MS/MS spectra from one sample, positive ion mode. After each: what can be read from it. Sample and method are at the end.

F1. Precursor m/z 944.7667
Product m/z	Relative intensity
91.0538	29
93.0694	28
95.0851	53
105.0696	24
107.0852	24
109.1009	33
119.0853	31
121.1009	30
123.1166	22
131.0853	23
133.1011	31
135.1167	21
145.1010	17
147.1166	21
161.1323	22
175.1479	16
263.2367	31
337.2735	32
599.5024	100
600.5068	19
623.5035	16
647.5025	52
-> triacylglycerol; TG 58:10; C61H98O6; [M+NH4]+. Sum composition; the individual chains are not resolved. Elutes at 26.4 min.
Annotated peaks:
- 647.5025: C43H67O4+
- 623.5035: C41H67O4+
- 599.5024: C39H67O4+
- 337.2735: C21H37O3+
- 263.2367: C18H31O+
- 175.1479: C13H19+
- 161.1323: C12H17+
- 147.1166: C11H15+
- 145.1010: C11H13+
- 135.1167: C10H15+
- 133.1011: C10H13+
- 131.0853: C10H11+
- 123.1166: C9H15+
- 121.1009: C9H13+
- 119.0853: C9H11+
- 109.1009: C8H13+
- 107.0852: C8H11+
- 105.0696: C8H9+
- 95.0851: C7H11+
- 93.0694: C7H9+
- 91.0538: C7H7+

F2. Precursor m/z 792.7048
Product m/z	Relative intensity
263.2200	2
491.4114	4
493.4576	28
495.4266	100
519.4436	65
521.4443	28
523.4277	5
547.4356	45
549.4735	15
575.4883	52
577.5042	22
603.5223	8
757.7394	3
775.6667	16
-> Composition C49H94NO6+; not identified further. Likely class: Glycerolipids. Elutes at 26.7 min.
Annotated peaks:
- 577.5042: C36H67NO4+•
- 575.4883: C36H65NO4+•
- 549.4735: C34H63NO4+•
- 521.4443: C32H59NO4+•

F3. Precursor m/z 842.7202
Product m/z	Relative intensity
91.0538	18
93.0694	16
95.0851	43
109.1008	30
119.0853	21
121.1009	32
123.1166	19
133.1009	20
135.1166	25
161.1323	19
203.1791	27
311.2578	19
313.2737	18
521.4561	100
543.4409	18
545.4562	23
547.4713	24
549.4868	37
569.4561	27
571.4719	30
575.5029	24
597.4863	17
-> Lipid: TG 50:5 (C53H92O6, [M+NH4]+). Elutes at 26.5 min.
Annotated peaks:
- 597.4863: C39H65O4+
- 575.5029: C37H67O4+
- 571.4719: C37H63O4+
- 569.4561: C37H61O4+
- 549.4868: C35H65O4+
- 547.4713: C35H63O4+
- 545.4562: C35H61O4+
- 543.4409: C35H59O4+
- 521.4561: C33H61O4+
- 313.2737: C19H37O3+
- 311.2578: C19H35O3+
- 203.1791: C15H23+
- 161.1323: C12H17+
- 135.1166: C10H15+
- 133.1009: C10H13+
- 123.1166: C9H15+
- 121.1009: C9H13+
- 119.0853: C9H11+
- 109.1008: C8H13+
- 95.0851: C7H11+
- 93.0694: C7H9+
- 91.0538: C7H7+

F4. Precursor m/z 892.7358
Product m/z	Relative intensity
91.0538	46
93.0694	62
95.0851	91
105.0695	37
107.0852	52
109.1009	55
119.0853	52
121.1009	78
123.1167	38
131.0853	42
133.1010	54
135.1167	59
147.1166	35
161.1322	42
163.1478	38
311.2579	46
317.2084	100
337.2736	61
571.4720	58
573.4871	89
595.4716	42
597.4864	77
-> triacylglycerol; TG 54:8; C57H94O6; [M+NH4]+. Elutes at 26.1 min.
Annotated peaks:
- 597.4864: C39H65O4+
- 595.4716: C39H63O4+
- 573.4871: C37H65O4+
- 571.4720: C37H63O4+
- 337.2736: C21H37O3+
- 311.2579: C19H35O3+
- 163.1478: C12H19+
- 161.1322: C12H17+
- 147.1166: C11H15+
- 135.1167: C10H15+
- 133.1010: C10H13+
- 131.0853: C10H11+
- 123.1167: C9H15+
- 121.1009: C9H13+
- 119.0853: C9H11+
- 109.1009: C8H13+
- 107.0852: C8H11+
- 105.0695: C8H9+
- 95.0851: C7H11+
- 93.0694: C7H9+
- 91.0538: C7H7+

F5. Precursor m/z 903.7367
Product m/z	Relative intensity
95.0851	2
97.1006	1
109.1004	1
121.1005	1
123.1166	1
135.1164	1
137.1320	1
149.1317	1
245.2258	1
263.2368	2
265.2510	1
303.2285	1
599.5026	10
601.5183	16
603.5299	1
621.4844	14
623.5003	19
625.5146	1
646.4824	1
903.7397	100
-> C57H100NaO6+; most likely C57H100O6 as [M+Na]+. No structure assigned. Likely class: Glycerolipids. Elutes at 27.3 min.
Annotated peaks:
- 903.7397: C57H100NaO6+ (precursor)
- 625.5146: C39H70NaO4+
- 603.5299: C37H72NaO4+
- 601.5183: C39H69O4+
- 599.5026: C39H67O4+
- 303.2285: C18H32NaO2+
- 265.2510: C18H33O+
- 263.2368: C18H31O+
- 135.1164: C10H15+
- 123.1166: C9H15+
- 121.1005: C9H13+
- 109.1004: C8H13+
- 95.0851: C7H11+

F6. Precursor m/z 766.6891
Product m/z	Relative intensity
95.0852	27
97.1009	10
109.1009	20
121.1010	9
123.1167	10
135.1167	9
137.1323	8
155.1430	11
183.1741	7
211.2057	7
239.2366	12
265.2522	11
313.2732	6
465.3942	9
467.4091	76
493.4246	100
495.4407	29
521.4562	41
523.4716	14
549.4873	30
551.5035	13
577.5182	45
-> triacylglycerol; TG 44:1; C47H88O6; [M+NH4]+. Elutes at 26.6 min.
Annotated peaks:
- 577.5182: C37H69O4+ (loss of C10H23NO2)
- 551.5035: C35H67O4+
- 549.4873: C35H65O4+
- 523.4716: C33H63O4+
- 521.4562: C33H61O4+
- 495.4407: C31H59O4+
- 493.4246: C31H57O4+
- 467.4091: C29H55O4+
- 465.3942: C29H53O4+
- 313.2732: C19H37O3+
- 265.2522: C18H33O+
- 239.2366: C16H31O+
- 211.2057: C14H27O+
- 183.1741: C12H23O+
- 155.1430: C10H19O+
- 137.1323: C10H17+
- 135.1167: C10H15+
- 123.1167: C9H15+
- 121.1010: C9H13+
- 109.1009: C8H13+
- 97.1009: C7H13+
- 95.0852: C7H11+

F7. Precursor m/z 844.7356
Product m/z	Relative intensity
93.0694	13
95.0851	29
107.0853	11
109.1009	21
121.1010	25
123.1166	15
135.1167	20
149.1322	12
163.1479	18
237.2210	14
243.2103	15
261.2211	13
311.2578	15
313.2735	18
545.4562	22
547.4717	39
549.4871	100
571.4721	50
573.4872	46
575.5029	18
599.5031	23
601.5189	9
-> Lipid: TG 50:4 (C53H94O6, [M+NH4]+). Sum composition; the individual chains are not resolved. Elutes at 26.9 min.
Annotated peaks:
- 601.5189: C39H69O4+
- 599.5031: C39H67O4+
- 575.5029: C37H67O4+
- 573.4872: C37H65O4+
- 571.4721: C37H63O4+
- 549.4871: C35H65O4+
- 547.4717: C35H63O4+
- 545.4562: C35H61O4+
- 313.2735: C19H37O3+
- 311.2578: C19H35O3+
- 261.2211: C18H29O+
- 243.2103: C18H27+
- 237.2210: C16H29O+
- 163.1479: C12H19+
- 149.1322: C11H17+
- 135.1167: C10H15+
- 123.1166: C9H15+
- 121.1010: C9H13+
- 109.1009: C8H13+
- 107.0853: C8H11+
- 95.0851: C7H11+
- 93.0694: C7H9+

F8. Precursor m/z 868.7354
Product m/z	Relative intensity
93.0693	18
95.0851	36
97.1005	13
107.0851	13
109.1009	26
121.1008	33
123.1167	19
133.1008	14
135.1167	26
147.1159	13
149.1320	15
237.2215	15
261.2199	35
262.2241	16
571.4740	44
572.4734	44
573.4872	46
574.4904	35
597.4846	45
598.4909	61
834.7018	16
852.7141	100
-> triacylglycerol; TG 52:6; C55H94O6; [M+NH4]+. Elutes at 26.2 min.
Annotated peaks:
- 597.4846: C39H65O4+
- 573.4872: C37H65O4+
- 261.2199: C18H29O+
- 237.2215: C16H29O+
- 149.1320: C11H17+
- 147.1159: C11H15+
- 135.1167: C10H15+
- 133.1008: C10H13+
- 123.1167: C9H15+
- 121.1008: C9H13+
- 109.1009: C8H13+
- 107.0851: C8H11+
- 97.1005: C7H13+
- 95.0851: C7H11+
- 93.0693: C7H9+

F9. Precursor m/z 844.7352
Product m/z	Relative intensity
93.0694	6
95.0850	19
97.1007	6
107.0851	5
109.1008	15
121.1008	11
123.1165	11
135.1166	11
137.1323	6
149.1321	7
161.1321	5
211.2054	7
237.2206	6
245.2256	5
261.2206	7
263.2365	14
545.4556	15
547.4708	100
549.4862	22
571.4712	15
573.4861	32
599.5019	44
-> [M+NH4]+ of TG 50:4, C53H94O6 (rule-based lipid annotation). Sum composition; the individual chains are not resolved. Elutes at 26.7 min.
Annotated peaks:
- 599.5019: C39H67O4+
- 573.4861: C37H65O4+
- 571.4712: C37H63O4+
- 549.4862: C35H65O4+
- 547.4708: C35H63O4+
- 545.4556: C35H61O4+
- 263.2365: C18H31O+
- 261.2206: C18H29O+
- 245.2256: C18H29+
- 237.2206: C16H29O+
- 211.2054: C14H27O+
- 161.1321: C12H17+
- 149.1321: C11H17+
- 137.1323: C10H17+
- 135.1166: C10H15+
- 123.1165: C9H15+
- 121.1008: C9H13+
- 109.1008: C8H13+
- 107.0851: C8H11+
- 97.1007: C7H13+
- 95.0850: C7H11+
- 93.0694: C7H9+

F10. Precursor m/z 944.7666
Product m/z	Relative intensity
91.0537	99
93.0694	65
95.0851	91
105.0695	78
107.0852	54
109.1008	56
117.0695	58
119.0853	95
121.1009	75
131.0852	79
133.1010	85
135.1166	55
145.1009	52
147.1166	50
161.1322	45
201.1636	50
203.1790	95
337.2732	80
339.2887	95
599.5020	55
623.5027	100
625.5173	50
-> Level 3: TG 58:10 | C61H98O6 | [M+NH4]+. Elutes at 26.6 min.
Annotated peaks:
- 625.5173: C41H69O4+
- 623.5027: C41H67O4+
- 599.5020: C39H67O4+
- 339.2887: C21H39O3+
- 337.2732: C21H37O3+
- 203.1790: C15H23+
- 201.1636: C15H21+
- 161.1322: C12H17+
- 147.1166: C11H15+
- 145.1009: C11H13+
- 135.1166: C10H15+
- 133.1010: C10H13+
- 131.0852: C10H11+
- 121.1009: C9H13+
- 119.0853: C9H11+
- 117.0695: C9H9+
- 109.1008: C8H13+
- 107.0852: C8H11+
- 105.0695: C8H9+
- 95.0851: C7H11+
- 93.0694: C7H9+
- 91.0537: C7H7+

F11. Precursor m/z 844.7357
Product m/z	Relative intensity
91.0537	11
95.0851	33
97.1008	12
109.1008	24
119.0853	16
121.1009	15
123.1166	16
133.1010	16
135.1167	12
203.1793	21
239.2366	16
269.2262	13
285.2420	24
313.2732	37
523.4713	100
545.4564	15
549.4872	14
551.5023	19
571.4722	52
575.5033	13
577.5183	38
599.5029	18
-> [M+NH4]+ of TG 50:4, C53H94O6 (rule-based lipid annotation). Elutes at 27.0 min.
Annotated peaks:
- 599.5029: C39H67O4+
- 577.5183: C37H69O4+
- 575.5033: C37H67O4+
- 571.4722: C37H63O4+
- 551.5023: C35H67O4+
- 549.4872: C35H65O4+
- 545.4564: C35H61O4+
- 523.4713: C33H63O4+
- 313.2732: C19H37O3+
- 285.2420: C17H33O3+
- 269.2262: C20H29+
- 239.2366: C16H31O+
- 203.1793: C15H23+
- 135.1167: C10H15+
- 133.1010: C10H13+
- 123.1166: C9H15+
- 121.1009: C9H13+
- 119.0853: C9H11+
- 109.1008: C8H13+
- 97.1008: C7H13+
- 95.0851: C7H11+
- 91.0537: C7H7+

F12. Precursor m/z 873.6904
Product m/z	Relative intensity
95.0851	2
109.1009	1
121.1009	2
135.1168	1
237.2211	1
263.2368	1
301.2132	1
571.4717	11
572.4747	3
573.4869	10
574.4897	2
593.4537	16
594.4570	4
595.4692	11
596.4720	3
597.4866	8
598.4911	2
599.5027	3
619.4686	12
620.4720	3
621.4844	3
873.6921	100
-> C55H94NaO6+; most likely C55H94O6 as [M+Na]+. No structure assigned. Likely class: Glycerolipids. Elutes at 26.3 min.
Annotated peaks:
- 873.6921: C55H94NaO6+ (precursor)
- 599.5027: C39H67O4+
- 597.4866: C39H65O4+
- 573.4869: C37H65O4+
- 571.4717: C37H63O4+
- 301.2132: C18H30NaO2+
- 263.2368: C18H31O+
- 237.2211: C16H29O+
- 135.1168: C10H15+
- 121.1009: C9H13+
- 109.1009: C8H13+
- 95.0851: C7H11+

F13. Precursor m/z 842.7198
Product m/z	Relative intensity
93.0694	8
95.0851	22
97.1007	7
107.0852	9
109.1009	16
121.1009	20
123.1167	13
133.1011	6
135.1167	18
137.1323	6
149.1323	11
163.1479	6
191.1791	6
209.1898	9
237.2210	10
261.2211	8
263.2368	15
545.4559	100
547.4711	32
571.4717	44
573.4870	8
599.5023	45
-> triacylglycerol; TG 50:5; C53H92O6; [M+NH4]+. Elutes at 26.1 min.
Annotated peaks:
- 599.5023: C39H67O4+
- 573.4870: C37H65O4+
- 571.4717: C37H63O4+
- 547.4711: C35H63O4+
- 545.4559: C35H61O4+
- 263.2368: C18H31O+
- 261.2211: C18H29O+
- 237.2210: C16H29O+
- 209.1898: C14H25O+
- 191.1791: C14H23+
- 163.1479: C12H19+
- 149.1323: C11H17+
- 137.1323: C10H17+
- 135.1167: C10H15+
- 133.1011: C10H13+
- 123.1167: C9H15+
- 121.1009: C9H13+
- 109.1009: C8H13+
- 107.0852: C8H11+
- 97.1007: C7H13+
- 95.0851: C7H11+
- 93.0694: C7H9+

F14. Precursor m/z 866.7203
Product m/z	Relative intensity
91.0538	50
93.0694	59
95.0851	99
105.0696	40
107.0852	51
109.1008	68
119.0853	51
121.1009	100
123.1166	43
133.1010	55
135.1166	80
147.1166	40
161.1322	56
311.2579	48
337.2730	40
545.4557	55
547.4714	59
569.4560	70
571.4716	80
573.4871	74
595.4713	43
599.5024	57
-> Level 3: TG 52:7 | C55H92O6 | [M+NH4]+. Only the total of carbons and double bonds is known. Elutes at 26.0 min.
Annotated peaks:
- 599.5024: C39H67O4+
- 595.4713: C39H63O4+
- 573.4871: C37H65O4+
- 571.4716: C37H63O4+
- 569.4560: C37H61O4+
- 547.4714: C35H63O4+
- 545.4557: C35H61O4+
- 337.2730: C21H37O3+
- 311.2579: C19H35O3+
- 161.1322: C12H17+
- 147.1166: C11H15+
- 135.1166: C10H15+
- 133.1010: C10H13+
- 123.1166: C9H15+
- 121.1009: C9H13+
- 119.0853: C9H11+
- 109.1008: C8H13+
- 107.0852: C8H11+
- 105.0696: C8H9+
- 95.0851: C7H11+
- 93.0694: C7H9+
- 91.0538: C7H7+

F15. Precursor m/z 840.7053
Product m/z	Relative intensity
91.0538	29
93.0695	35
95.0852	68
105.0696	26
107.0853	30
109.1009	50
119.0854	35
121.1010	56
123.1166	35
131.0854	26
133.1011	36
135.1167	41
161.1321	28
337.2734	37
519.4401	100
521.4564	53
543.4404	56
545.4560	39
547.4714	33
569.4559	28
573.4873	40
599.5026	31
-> Level 3: TG 50:6 | C53H90O6 | [M+NH4]+. Elutes at 26.0 min.
Annotated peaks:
- 599.5026: C39H67O4+
- 573.4873: C37H65O4+
- 569.4559: C37H61O4+
- 547.4714: C35H63O4+
- 545.4560: C35H61O4+
- 543.4404: C35H59O4+
- 521.4564: C33H61O4+
- 519.4401: C33H59O4+
- 337.2734: C21H37O3+
- 161.1321: C12H17+
- 135.1167: C10H15+
- 133.1011: C10H13+
- 131.0854: C10H11+
- 123.1166: C9H15+
- 121.1010: C9H13+
- 119.0854: C9H11+
- 109.1009: C8H13+
- 107.0853: C8H11+
- 105.0696: C8H9+
- 95.0852: C7H11+
- 93.0695: C7H9+
- 91.0538: C7H7+

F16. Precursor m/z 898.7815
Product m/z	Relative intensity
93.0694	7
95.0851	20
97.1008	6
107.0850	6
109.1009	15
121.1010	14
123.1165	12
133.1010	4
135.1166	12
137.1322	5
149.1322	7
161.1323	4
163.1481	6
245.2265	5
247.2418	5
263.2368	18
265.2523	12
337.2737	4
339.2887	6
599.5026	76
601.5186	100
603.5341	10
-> triacylglycerol; TG 54:5; C57H100O6; [M+NH4]+. Elutes at 27.3 min.
Annotated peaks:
- 603.5341: C39H71O4+
- 601.5186: C39H69O4+
- 599.5026: C39H67O4+
- 339.2887: C21H39O3+
- 337.2737: C21H37O3+
- 265.2523: C18H33O+
- 263.2368: C18H31O+
- 247.2418: C18H31+
- 245.2265: C18H29+
- 163.1481: C12H19+
- 161.1323: C12H17+
- 149.1322: C11H17+
- 137.1322: C10H17+
- 135.1166: C10H15+
- 123.1165: C9H15+
- 121.1010: C9H13+
- 109.1009: C8H13+
- 107.0850: C8H11+
- 97.1008: C7H13+
- 95.0851: C7H11+
- 93.0694: C7H9+

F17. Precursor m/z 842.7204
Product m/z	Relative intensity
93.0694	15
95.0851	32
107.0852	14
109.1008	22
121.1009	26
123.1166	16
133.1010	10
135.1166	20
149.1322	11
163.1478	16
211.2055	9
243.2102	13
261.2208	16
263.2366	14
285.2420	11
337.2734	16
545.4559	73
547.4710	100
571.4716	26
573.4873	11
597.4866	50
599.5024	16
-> Lipid: TG 50:5 (C53H92O6, [M+NH4]+). Elutes at 26.3 min.
Annotated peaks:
- 599.5024: C39H67O4+
- 597.4866: C39H65O4+
- 573.4873: C37H65O4+
- 571.4716: C37H63O4+
- 547.4710: C35H63O4+
- 545.4559: C35H61O4+
- 337.2734: C21H37O3+
- 285.2420: C17H33O3+
- 263.2366: C18H31O+
- 261.2208: C18H29O+
- 243.2102: C18H27+
- 211.2055: C14H27O+
- 163.1478: C12H19+
- 149.1322: C11H17+
- 135.1166: C10H15+
- 133.1010: C10H13+
- 123.1166: C9H15+
- 121.1009: C9H13+
- 109.1008: C8H13+
- 107.0852: C8H11+
- 95.0851: C7H11+
- 93.0694: C7H9+

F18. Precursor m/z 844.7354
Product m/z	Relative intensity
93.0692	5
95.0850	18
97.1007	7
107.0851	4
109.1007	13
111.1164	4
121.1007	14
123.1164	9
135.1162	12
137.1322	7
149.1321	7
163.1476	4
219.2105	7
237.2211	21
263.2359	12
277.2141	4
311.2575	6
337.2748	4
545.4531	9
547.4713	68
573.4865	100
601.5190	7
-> [M+NH4]+ of TG 50:4, C53H94O6 (rule-based lipid annotation). Elutes at 26.6 min.
Annotated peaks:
- 601.5190: C39H69O4+
- 573.4865: C37H65O4+
- 547.4713: C35H63O4+
- 545.4531: C35H61O4+
- 311.2575: C19H35O3+
- 263.2359: C18H31O+
- 237.2211: C16H29O+
- 219.2105: C16H27+
- 163.1476: C12H19+
- 149.1321: C11H17+
- 137.1322: C10H17+
- 135.1162: C10H15+
- 123.1164: C9H15+
- 121.1007: C9H13+
- 109.1007: C8H13+
- 97.1007: C7H13+
- 95.0850: C7H11+
- 93.0692: C7H9+

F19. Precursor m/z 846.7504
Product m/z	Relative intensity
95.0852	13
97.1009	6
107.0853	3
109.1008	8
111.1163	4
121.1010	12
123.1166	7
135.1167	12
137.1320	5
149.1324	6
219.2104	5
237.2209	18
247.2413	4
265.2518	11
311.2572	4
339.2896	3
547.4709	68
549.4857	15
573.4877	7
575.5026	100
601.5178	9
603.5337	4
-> Level 3: TG 50:3 | C53H96O6 | [M+NH4]+. Elutes at 27.1 min.
Annotated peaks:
- 601.5178: C39H69O4+
- 575.5026: C37H67O4+
- 573.4877: C37H65O4+
- 549.4857: C35H65O4+
- 547.4709: C35H63O4+
- 265.2518: C18H33O+
- 237.2209: C16H29O+
- 219.2104: C16H27+
- 149.1324: C11H17+
- 137.1320: C10H17+
- 135.1167: C10H15+
- 123.1166: C9H15+
- 121.1010: C9H13+
- 111.1163: C8H15+
- 109.1008: C8H13+
- 97.1009: C7H13+
- 95.0852: C7H11+

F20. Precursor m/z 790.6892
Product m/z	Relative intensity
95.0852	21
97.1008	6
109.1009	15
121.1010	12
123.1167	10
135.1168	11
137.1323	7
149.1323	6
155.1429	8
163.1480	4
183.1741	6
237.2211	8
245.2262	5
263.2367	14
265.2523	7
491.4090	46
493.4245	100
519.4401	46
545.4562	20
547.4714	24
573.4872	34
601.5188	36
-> Lipid: TG 46:3 (C49H88O6, [M+NH4]+). Only the total of carbons and double bonds is known. Elutes at 26.0 min.
Annotated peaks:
- 601.5188: C39H69O4+ (loss of C10H23NO2)
- 573.4872: C37H65O4+
- 547.4714: C35H63O4+
- 545.4562: C35H61O4+
- 519.4401: C33H59O4+
- 493.4245: C31H57O4+
- 491.4090: C31H55O4+
- 265.2523: C18H33O+
- 263.2367: C18H31O+
- 245.2262: C18H29+
- 237.2211: C16H29O+
- 183.1741: C12H23O+
- 163.1480: C12H19+
- 155.1429: C10H19O+
- 149.1323: C11H17+
- 137.1323: C10H17+
- 135.1168: C10H15+
- 123.1167: C9H15+
- 121.1010: C9H13+
- 109.1009: C8H13+
- 97.1008: C7H13+
- 95.0852: C7H11+

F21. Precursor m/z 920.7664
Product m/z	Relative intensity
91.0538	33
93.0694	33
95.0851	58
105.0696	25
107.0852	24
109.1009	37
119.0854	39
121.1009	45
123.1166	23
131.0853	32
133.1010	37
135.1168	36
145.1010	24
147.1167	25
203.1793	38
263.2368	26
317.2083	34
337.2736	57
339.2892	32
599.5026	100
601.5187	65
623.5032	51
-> Lipid: TG 56:8 (C59H98O6, [M+NH4]+). Sum composition; the individual chains are not resolved. Elutes at 26.7 min.
Annotated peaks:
- 623.5032: C41H67O4+
- 601.5187: C39H69O4+
- 599.5026: C39H67O4+
- 339.2892: C21H39O3+
- 337.2736: C21H37O3+
- 263.2368: C18H31O+
- 203.1793: C15H23+
- 147.1167: C11H15+
- 145.1010: C11H13+
- 135.1168: C10H15+
- 133.1010: C10H13+
- 131.0853: C10H11+
- 123.1166: C9H15+
- 121.1009: C9H13+
- 119.0854: C9H11+
- 109.1009: C8H13+
- 107.0852: C8H11+
- 105.0696: C8H9+
- 95.0851: C7H11+
- 93.0694: C7H9+
- 91.0538: C7H7+

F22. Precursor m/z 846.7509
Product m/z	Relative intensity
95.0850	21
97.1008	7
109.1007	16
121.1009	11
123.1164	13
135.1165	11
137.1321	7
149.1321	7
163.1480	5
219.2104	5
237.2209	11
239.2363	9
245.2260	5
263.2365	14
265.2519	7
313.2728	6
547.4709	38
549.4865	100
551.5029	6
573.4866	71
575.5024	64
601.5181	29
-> [M+NH4]+ of TG 50:3, C53H96O6 (rule-based lipid annotation). Elutes at 27.2 min.
Annotated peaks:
- 601.5181: C39H69O4+
- 575.5024: C37H67O4+
- 573.4866: C37H65O4+
- 551.5029: C35H67O4+
- 549.4865: C35H65O4+
- 547.4709: C35H63O4+
- 313.2728: C19H37O3+
- 265.2519: C18H33O+
- 263.2365: C18H31O+
- 245.2260: C18H29+
- 239.2363: C16H31O+
- 237.2209: C16H29O+
- 219.2104: C16H27+
- 163.1480: C12H19+
- 149.1321: C11H17+
- 137.1321: C10H17+
- 135.1165: C10H15+
- 123.1164: C9H15+
- 121.1009: C9H13+
- 109.1007: C8H13+
- 97.1008: C7H13+
- 95.0850: C7H11+

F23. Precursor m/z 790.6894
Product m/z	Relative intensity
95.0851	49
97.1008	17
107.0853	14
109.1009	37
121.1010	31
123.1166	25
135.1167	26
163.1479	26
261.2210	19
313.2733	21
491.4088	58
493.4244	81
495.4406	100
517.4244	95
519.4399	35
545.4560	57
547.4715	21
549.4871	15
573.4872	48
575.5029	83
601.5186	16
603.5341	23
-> triacylglycerol; TG 46:3; C49H88O6; [M+NH4]+. Elutes at 26.2 min.
Annotated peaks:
- 603.5341: C39H71O4+ (loss of C10H21NO2)
- 601.5186: C39H69O4+ (loss of C10H23NO2)
- 575.5029: C37H67O4+
- 573.4872: C37H65O4+
- 549.4871: C35H65O4+
- 547.4715: C35H63O4+
- 545.4560: C35H61O4+
- 519.4399: C33H59O4+
- 517.4244: C33H57O4+
- 495.4406: C31H59O4+
- 493.4244: C31H57O4+
- 491.4088: C31H55O4+
- 313.2733: C19H37O3+
- 261.2210: C18H29O+
- 163.1479: C12H19+
- 135.1167: C10H15+
- 123.1166: C9H15+
- 121.1010: C9H13+
- 109.1009: C8H13+
- 107.0853: C8H11+
- 97.1008: C7H13+
- 95.0851: C7H11+

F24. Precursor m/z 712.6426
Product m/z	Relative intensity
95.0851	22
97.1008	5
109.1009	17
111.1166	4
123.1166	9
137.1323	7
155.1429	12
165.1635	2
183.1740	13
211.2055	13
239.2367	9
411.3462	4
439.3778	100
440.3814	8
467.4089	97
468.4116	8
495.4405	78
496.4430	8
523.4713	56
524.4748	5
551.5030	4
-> [M+NH4]+ of TG 40:0, C43H82O6 (rule-based lipid annotation). Elutes at 25.9 min.
Annotated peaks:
- 551.5030: C35H67O4+ (loss of C8H19NO2)
- 523.4713: C33H63O4+ (loss of C10H23NO2)
- 495.4405: C31H59O4+
- 467.4089: C29H55O4+
- 439.3778: C27H51O4+
- 411.3462: C25H47O4+
- 239.2367: C16H31O+
- 211.2055: C14H27O+
- 183.1740: C12H23O+
- 155.1429: C10H19O+
- 137.1323: C10H17+
- 123.1166: C9H15+
- 109.1009: C8H13+
- 97.1008: C7H13+
- 95.0851: C7H11+

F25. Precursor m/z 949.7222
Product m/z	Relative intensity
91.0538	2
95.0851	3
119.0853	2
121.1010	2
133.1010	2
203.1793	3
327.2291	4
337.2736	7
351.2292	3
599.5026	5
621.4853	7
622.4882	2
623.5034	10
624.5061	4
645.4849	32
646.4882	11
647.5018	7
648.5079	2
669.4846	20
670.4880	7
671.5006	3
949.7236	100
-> Ion formula probably C61H98NaO6+. Elutes at 26.5 min.
Annotated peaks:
- 949.7236: C61H98NaO6+ (precursor)
- 623.5034: C41H67O4+
- 599.5026: C39H67O4+
- 351.2292: C22H32NaO2+
- 337.2736: C21H37O3+
- 327.2291: C20H32NaO2+
- 203.1793: C15H23+
- 133.1010: C10H13+
- 121.1010: C9H13+
- 119.0853: C9H11+
- 95.0851: C7H11+
- 91.0538: C7H7+

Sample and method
Acquired on: LTQ Velos ETD
Preparation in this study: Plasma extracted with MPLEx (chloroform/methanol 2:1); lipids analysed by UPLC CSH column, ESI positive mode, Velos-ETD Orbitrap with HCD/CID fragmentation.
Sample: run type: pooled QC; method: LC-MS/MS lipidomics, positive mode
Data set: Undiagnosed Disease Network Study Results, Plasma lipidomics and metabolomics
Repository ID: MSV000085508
